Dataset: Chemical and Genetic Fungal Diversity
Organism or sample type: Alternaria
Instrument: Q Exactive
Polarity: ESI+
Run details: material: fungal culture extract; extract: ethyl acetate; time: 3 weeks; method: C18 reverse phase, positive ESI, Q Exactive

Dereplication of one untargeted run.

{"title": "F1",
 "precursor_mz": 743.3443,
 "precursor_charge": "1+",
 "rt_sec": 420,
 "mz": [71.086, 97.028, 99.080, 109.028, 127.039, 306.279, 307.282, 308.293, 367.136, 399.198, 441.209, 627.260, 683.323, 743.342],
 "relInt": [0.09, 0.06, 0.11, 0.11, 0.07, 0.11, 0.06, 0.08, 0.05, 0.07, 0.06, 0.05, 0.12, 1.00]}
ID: Assigned ions: 683.323 C32H52NaO14+, 109.028 C6H5O2+, 99.080 C6H11O+. Likely formula C34H56O16 ([M+Na]+, ion C34H56NaO16+).

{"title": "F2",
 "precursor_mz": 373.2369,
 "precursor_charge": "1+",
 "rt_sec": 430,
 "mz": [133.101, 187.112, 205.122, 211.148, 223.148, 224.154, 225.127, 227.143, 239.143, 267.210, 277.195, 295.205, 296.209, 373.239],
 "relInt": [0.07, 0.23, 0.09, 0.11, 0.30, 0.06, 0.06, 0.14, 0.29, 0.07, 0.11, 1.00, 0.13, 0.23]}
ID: Fragment formulas: 295.205 C21H27O+, 239.143 C17H19O+, 223.148 C17H19+. The ion is C23H33O4+.

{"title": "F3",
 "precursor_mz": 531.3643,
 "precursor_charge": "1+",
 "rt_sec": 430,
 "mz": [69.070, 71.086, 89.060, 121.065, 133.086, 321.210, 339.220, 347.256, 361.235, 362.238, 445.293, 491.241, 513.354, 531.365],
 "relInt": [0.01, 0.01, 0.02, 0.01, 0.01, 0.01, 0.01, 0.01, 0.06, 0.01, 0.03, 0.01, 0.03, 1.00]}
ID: Assigned ions: 513.354 C30H50NaO5+, 445.293 C25H42NaO5+, 361.235 C20H34NaO4+, 347.256 C20H36NaO3+, 121.065 C8H9O+, 71.086 C5H11+. Likely formula C30H52O6 ([M+Na]+, ion C30H52NaO6+).
